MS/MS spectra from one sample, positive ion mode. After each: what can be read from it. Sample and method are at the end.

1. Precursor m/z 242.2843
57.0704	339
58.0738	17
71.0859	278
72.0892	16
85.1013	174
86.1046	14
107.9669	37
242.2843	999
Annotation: Composition C16H36N+; not identified further. Likely class: Organonitrogen compounds. Confidence 1.00. RT 7.4 min.
Peak formulas, by exact mass: 57.0704 = C4H9+; 71.0859 = C5H11+; 85.1013 = C6H13+; 242.2843 = C16H36N+ precursor

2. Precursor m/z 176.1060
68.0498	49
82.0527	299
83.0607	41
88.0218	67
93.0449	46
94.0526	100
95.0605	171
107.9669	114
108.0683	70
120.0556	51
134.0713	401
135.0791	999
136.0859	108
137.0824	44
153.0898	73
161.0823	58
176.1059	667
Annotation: Composition C9H15NNaO+; not identified further. This ion alone may not settle the call. Confidence 0.93. RT 7.4 min.
Peak formulas, by exact mass: 68.0498 = C4H6N+; 176.1059 = C9H15NNaO+ precursor

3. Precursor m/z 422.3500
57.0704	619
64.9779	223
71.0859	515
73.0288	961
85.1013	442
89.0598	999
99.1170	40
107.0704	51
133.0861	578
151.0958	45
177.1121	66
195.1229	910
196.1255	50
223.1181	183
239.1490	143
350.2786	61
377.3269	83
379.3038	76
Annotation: Likely formula C22H44O6 ([M+NH4]+, ion C22H48NO6+). Likely class: Carboxylic acids and derivatives. Confidence 0.94. RT 7.5 min.
Candidates for C22H44O6 [M+NH4]+, with the chance of each: CCCCCCCCCCCCCOCCOCCOCCOCCOC=O (in silico): 0.20; none of these: 0.80
Peak formulas, by exact mass: 57.0704 = C4H9+; 71.0859 = C5H11+; 73.0288 = C3H5O2+; 85.1013 = C6H13+; 99.1170 = C7H15+; 107.0704 = C4H11O3+; 151.0958 = C6H15O4+; 195.1229 = C8H19O5+; 223.1181 = C9H19O6+; 239.1490 = C10H23O6+; 377.3269 = C21H45O5+; 379.3038 = C20H43O6+

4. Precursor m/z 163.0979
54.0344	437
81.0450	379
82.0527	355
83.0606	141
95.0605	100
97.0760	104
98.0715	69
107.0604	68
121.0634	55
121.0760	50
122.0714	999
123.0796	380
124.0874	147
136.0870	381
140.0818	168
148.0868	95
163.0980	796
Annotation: Composition C8H11N4+; not identified further. Confidence 1.00. RT 7.6 min.
Peak formulas, by exact mass: 54.0344 = C3H4N+; 81.0450 = C4H5N2+; 83.0606 = C4H7N2+; 95.0605 = C5H7N2+; 97.0760 = C5H9N2+; 98.0715 = C4H8N3+; 107.0604 = C6H7N2+; 121.0760 = C7H9N2+; 122.0714 = C6H8N3+; 124.0874 = C6H10N3+; 136.0870 = C7H10N3+; 163.0980 = C8H11N4+ precursor

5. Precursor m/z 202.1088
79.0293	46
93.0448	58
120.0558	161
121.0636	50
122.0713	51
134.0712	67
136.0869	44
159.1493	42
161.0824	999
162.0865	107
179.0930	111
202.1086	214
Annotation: Composition C10H12N5+; not identified further. Confidence 0.99. RT 7.6 min.
Peak formulas, by exact mass: 79.0293 = C4H3N2+; 93.0448 = C5H5N2+; 120.0558 = C6H6N3+; 122.0713 = C6H8N3+; 134.0712 = C7H8N3+; 136.0869 = C7H10N3+; 161.0824 = C8H9N4+; 202.1086 = C10H12N5+ precursor

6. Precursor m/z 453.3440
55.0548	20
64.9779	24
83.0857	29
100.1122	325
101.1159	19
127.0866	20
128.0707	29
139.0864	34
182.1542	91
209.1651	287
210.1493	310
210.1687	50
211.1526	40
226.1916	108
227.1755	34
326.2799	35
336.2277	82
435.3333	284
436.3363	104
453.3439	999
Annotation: Composition C24H45N4O4+; not identified further. Likely class: Lactams. Confidence 1.00. RT 7.6 min.
Peak formulas, by exact mass: 55.0548 = C4H7+; 83.0857 = C6H11+; 100.1122 = C6H14N+; 127.0866 = C6H11N2O+; 128.0707 = C6H10NO2+; 139.0864 = C7H11N2O+; 182.1542 = C11H20NO+; 209.1651 = C12H21N2O+; 210.1493 = C12H20NO2+; 226.1916 = C12H24N3O+; 227.1755 = C12H23N2O2+; 326.2799 = C18H36N3O2+; 336.2277 = C18H30N3O3+; 435.3333 = C24H43N4O3+; 453.3439 = C24H45N4O4+ precursor

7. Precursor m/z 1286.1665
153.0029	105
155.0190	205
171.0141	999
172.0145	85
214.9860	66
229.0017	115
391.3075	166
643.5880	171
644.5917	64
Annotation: No annotation. RT 7.6 min.

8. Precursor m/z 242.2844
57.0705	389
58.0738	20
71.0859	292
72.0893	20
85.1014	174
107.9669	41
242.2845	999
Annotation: Composition C16H36N+; not identified further. Confidence 1.00. RT 7.6 min.
Peak formulas, by exact mass: 57.0705 = C4H9+; 71.0859 = C5H11+; 85.1014 = C6H13+; 242.2845 = C16H36N+ precursor

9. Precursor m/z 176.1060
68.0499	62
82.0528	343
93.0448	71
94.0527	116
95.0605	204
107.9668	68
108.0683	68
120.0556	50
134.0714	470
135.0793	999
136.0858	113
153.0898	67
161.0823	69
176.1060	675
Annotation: Composition C9H15NNaO+; not identified further. This ion alone may not settle the call. Confidence 0.90. RT 7.6 min.
Peak formulas, by exact mass: 68.0499 = C4H6N+; 176.1060 = C9H15NNaO+ precursor

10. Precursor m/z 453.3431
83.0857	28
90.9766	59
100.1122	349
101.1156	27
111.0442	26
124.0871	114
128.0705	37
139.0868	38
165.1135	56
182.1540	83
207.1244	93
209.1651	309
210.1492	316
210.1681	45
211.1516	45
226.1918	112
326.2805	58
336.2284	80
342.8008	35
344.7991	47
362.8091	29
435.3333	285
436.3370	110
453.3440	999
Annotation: Composition C24H45N4O4+; not identified further. Likely class: Lactams. Confidence 0.97. RT 7.7 min.
Peak formulas, by exact mass: 83.0857 = C6H11+; 100.1122 = C6H14N+; 111.0442 = C6H7O2+; 124.0871 = C6H10N3+; 128.0705 = C6H10NO2+; 139.0868 = C7H11N2O+; 182.1540 = C11H20NO+; 207.1244 = C10H15N4O+; 209.1651 = C12H21N2O+; 210.1492 = C12H20NO2+; 226.1918 = C12H24N3O+; 326.2805 = C18H36N3O2+; 336.2284 = C18H30N3O3+; 435.3333 = C24H43N4O3+; 453.3440 = C24H45N4O4+ precursor

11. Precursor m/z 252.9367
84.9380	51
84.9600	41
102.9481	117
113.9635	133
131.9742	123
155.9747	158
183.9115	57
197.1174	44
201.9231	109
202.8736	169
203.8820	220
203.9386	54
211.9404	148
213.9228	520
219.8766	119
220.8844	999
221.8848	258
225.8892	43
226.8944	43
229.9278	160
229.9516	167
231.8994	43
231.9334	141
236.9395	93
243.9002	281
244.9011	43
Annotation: No confident match or formula. RT 7.9 min.

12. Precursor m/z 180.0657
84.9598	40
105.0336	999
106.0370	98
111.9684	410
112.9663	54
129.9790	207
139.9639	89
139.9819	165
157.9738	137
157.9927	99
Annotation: Composition C9H10NO3+; not identified further. Likely class: Benzene and substituted derivatives. Confidence 1.00. RT 8.6 min.
Peak formulas, by exact mass: 105.0336 = C7H5O+

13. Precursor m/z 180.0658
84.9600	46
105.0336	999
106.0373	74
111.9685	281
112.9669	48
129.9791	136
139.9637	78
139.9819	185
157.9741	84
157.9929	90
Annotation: Composition C9H10NO3+; not identified further. Likely class: Benzene and substituted derivatives. Confidence 1.00. RT 9.0 min.
Peak formulas, by exact mass: 105.0336 = C7H5O+

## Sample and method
Mass spectrometer: Q Exactive
Method: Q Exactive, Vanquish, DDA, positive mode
Run type: blank
Study: cyclic peptide 94NPD2 - positive mode
Accession: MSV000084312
